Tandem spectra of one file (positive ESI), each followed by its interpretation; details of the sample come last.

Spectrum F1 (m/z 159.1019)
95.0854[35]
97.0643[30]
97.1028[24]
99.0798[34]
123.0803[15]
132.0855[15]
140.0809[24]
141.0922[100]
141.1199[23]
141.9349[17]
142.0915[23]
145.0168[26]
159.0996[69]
C8H15O3+; most likely C8H14O3 as [M+H]+. No structure assigned. RT = 97 s.
Fragment ions: 141.0922 C8H13O2+; 123.0803 C8H11O+; 99.0798 C6H11O+; 97.1028 C7H13+; 97.0643 C6H9O+; 95.0854 C7H11+
Structure candidates for C8H14O3 [M+H]+, most likely first: 7-keto-n-caprylic acid, CC(=O)CCCCCC(=O)O 0.10; something else 0.90

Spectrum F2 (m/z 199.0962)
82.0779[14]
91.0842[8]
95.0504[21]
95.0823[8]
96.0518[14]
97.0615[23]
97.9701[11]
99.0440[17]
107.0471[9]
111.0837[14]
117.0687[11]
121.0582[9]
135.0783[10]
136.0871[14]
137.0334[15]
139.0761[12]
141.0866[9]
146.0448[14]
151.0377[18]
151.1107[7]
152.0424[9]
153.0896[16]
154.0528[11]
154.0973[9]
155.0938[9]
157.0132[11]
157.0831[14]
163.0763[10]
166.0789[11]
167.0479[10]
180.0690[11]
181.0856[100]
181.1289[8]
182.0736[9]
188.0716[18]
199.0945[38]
Composition C10H15O4+; not identified further. RT = 135 s.
Fragment ions: 199.0945 precursor; 181.0856 C10H13O3+; 163.0763 C10H11O2+; 153.0896 C9H13O2+; 151.0377 C8H7O3+; 139.0761 C8H11O2+; 117.0687 C9H9+; 99.0440 C5H7O2+; 95.0504 C6H7O+

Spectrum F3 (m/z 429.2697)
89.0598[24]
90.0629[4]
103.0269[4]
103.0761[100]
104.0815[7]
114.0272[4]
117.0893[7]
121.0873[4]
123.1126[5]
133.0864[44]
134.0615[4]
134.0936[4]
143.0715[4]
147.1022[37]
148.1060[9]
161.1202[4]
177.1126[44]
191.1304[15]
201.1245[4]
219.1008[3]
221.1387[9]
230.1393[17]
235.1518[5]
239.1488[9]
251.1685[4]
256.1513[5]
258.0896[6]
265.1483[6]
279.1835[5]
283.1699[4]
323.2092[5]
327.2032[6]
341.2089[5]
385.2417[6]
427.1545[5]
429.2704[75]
Composition C19H41O10+; not identified further. RT = 172 s.
Fragment ions: 429.2704 precursor; 385.2417 C17H37O9+; 327.2032 C14H31O8+; 323.2092 C15H31O7+; 279.1835 C13H27O6+; 239.1488 C10H23O6+; 235.1518 C11H23O5+; 221.1387 C10H21O5+; 177.1126 C8H17O4+; 147.1022 C7H15O3+; 133.0864 C6H13O3+; 117.0893 C6H13O2+; 103.0761 C5H11O2+; 89.0598 C4H9O2+

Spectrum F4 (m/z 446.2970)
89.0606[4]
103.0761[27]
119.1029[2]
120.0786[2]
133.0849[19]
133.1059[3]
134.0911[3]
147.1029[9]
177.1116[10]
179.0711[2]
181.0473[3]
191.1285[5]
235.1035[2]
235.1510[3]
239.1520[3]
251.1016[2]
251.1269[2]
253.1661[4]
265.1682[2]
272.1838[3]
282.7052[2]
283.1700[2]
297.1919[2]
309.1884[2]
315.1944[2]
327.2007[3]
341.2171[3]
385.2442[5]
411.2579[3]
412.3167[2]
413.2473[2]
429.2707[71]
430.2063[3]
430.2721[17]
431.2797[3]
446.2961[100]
C19H44NO10+; most likely C19H40O10 as [M+NH4]+. No structure assigned. RT = 173 s.
Fragment ions: 446.2961 precursor; 429.2707 C19H41O10+; 411.2579 C19H39O9+; 385.2442 C17H37O9+; 327.2007 C14H31O8+; 253.1661 C11H25O6+; 191.1285 C9H19O4+; 177.1116 C8H17O4+; 147.1029 C7H15O3+; 133.0849 C6H13O3+; 103.0761 C5H11O2+; 89.0606 C4H9O2+
Structure candidates for C19H40O10 [M+NH4]+, most likely first: nonaethylene glycol monomethyl ether, COCCOCCOCCOCCOCCOCCOCCOCCOCCO 0.51; CC(CO)OCCOCCOCCOCCOCCOCCOCCOCCO (in silico) 0.03; something else 0.46

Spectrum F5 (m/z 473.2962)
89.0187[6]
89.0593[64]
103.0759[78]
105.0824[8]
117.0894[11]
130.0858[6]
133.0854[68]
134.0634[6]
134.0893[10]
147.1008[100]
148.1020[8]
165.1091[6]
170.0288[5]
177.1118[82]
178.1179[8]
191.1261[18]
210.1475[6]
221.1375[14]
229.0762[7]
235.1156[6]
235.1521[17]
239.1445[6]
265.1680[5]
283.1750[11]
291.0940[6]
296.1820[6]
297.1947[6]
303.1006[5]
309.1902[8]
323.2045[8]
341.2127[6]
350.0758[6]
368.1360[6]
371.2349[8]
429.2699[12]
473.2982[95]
C21H45O11+; most likely C21H44O11 as [M+H]+. No structure assigned. Class: Organooxygen compounds. RT = 178 s.
Fragment ions: 473.2982 precursor; 429.2699 C19H41O10+; 323.2045 C15H31O7+; 309.1902 C14H29O7+; 291.0940 C8H19O11+; 283.1750 C12H27O7+; 239.1445 C17H19O+; 235.1521 C11H23O5+; 235.1156 C10H19O6+; 221.1375 C10H21O5+; 191.1261 C9H19O4+; 177.1118 C8H17O4+; 147.1008 C7H15O3+; 133.0854 C6H13O3+; 117.0894 C6H13O2+; 103.0759 C5H11O2+; 89.0593 C4H9O2+
Structure candidates for C21H44O11 [M+H]+, most likely first: COCCOCCOCCOCCOCCOCCOCCOCCOCCOCCO 0.48; CC(CO)OCCOCCOCCOCCOCCOCCOCCOCCOCCO (in silico) 0.03; something else 0.49

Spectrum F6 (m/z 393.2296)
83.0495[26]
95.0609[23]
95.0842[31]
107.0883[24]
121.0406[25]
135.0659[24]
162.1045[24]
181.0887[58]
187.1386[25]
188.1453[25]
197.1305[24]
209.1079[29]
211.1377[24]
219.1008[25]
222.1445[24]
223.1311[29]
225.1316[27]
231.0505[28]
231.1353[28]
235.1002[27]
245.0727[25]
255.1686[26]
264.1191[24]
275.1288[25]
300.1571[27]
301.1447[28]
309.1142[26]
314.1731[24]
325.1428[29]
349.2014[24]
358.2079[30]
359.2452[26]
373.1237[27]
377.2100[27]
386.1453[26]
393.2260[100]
Unassigned. RT = 264 s

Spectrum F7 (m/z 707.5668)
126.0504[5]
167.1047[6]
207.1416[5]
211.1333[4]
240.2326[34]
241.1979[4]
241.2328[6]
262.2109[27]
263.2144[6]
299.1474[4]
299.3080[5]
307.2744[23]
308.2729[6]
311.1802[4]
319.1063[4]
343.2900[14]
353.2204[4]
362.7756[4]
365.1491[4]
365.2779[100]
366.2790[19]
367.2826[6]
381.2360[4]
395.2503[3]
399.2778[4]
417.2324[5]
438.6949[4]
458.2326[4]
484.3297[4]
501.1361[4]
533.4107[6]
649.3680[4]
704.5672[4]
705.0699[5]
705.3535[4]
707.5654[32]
Composition C38H76N4NaO6+; not identified further. RT = 278 s.
Fragment ions: 707.5654 precursor; 308.2729 C18H34N3O+; 299.3080 C18H39N2O+; 262.2109 C12H28N3O3+; 240.2326 C15H30NO+

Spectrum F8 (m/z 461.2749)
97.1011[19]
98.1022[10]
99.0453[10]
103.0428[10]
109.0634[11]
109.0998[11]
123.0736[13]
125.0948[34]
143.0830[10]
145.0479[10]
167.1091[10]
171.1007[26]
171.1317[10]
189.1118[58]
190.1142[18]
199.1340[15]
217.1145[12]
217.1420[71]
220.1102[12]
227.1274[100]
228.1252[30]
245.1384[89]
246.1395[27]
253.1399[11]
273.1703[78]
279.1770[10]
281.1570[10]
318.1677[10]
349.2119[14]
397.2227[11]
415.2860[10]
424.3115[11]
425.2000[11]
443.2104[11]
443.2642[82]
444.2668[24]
C23H41O9+; most likely C23H40O9 as [M+H]+. No structure assigned. RT = 309 s.
Fragment ions: 443.2642 C23H39O8+; 397.2227 C21H33O7+; 281.1570 C12H25O7+; 273.1703 C14H25O5+; 245.1384 C12H21O5+; 227.1274 C12H19O4+; 217.1420 C11H21O4+; 199.1340 C11H19O3+; 189.1118 C9H17O4+; 171.1007 C9H15O3+; 145.0479 C6H9O4+; 125.0948 C8H13O+; 109.0998 C8H13+; 109.0634 C7H9O+; 99.0453 C5H7O2+; 97.1011 C7H13+

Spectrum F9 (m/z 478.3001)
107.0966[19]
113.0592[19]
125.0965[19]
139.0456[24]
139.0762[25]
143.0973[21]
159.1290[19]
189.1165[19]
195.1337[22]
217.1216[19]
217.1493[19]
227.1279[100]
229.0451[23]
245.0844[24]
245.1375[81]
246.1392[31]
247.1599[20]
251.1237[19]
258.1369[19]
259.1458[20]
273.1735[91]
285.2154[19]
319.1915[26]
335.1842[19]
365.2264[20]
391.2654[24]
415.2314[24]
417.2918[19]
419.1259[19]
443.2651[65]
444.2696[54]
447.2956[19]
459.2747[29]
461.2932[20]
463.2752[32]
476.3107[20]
Composition C23H44NO9+; not identified further. Another ion of the same compound would help confirm this. RT = 309 s.
Fragment ions: 443.2651 C23H39O8+; 415.2314 C21H35O8+; 391.2654 C20H39O7+; 259.1458 C20H19+; 245.1375 C12H21O5+; 227.1279 C12H19O4+; 217.1216 C14H17O2+; 139.0762 C8H11O2+; 125.0965 C8H13O+; 113.0592 C6H9O2+

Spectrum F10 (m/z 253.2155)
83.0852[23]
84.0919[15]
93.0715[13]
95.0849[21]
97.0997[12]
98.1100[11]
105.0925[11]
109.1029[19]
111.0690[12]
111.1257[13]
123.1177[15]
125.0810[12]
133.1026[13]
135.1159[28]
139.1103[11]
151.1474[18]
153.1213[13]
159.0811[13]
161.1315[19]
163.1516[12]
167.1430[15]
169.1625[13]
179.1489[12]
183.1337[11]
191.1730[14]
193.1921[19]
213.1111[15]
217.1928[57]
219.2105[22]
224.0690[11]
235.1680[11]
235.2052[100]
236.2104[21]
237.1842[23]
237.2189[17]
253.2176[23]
Tentative composition C16H29O2+. RT = 347 s.
Fragment ions: 253.2176 precursor; 237.1842 C15H25O2+; 235.2052 C16H27O+; 217.1928 C16H25+; 167.1430 C11H19O+; 151.1474 C11H19+; 139.1103 C9H15O+; 135.1159 C10H15+; 133.1026 C10H13+; 123.1177 C9H15+; 109.1029 C8H13+; 105.0925 C5H13O2+; 97.0997 C7H13+; 95.0849 C7H11+; 93.0715 C7H9+; 83.0852 C6H11+

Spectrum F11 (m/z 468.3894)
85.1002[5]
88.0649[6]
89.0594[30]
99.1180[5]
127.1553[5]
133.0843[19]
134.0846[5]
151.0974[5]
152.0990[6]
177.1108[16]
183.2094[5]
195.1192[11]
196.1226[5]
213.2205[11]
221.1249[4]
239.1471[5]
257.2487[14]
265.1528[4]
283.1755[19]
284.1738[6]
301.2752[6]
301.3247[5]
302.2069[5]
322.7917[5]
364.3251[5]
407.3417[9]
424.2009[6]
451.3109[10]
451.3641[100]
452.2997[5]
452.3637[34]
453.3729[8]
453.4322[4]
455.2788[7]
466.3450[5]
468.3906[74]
Composition C24H54NO7+; not identified further. RT = 399 s.
Fragment ions: 468.3906 precursor; 452.3637 C23H50NO7+; 451.3641 C24H51O7+; 407.3417 C22H47O6+; 364.3251 C23H42NO2+; 284.1738 C11H26NO7+; 283.1755 C12H27O7+; 257.2487 C16H33O2+; 239.1471 C10H23O6+; 213.2205 C14H29O+; 183.2094 C13H27+; 151.0974 C6H15O4+; 99.1180 C7H15+; 85.1002 C6H13+

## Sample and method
Source: Homo sapiens
Mass spectrometer: maXis
This injection: clinical group: healthy; time: Week 8; method: reverse phase C18, positive ESI, Maxis Impact II; material: skin swab, chest
Data set: Lululemon clothes study
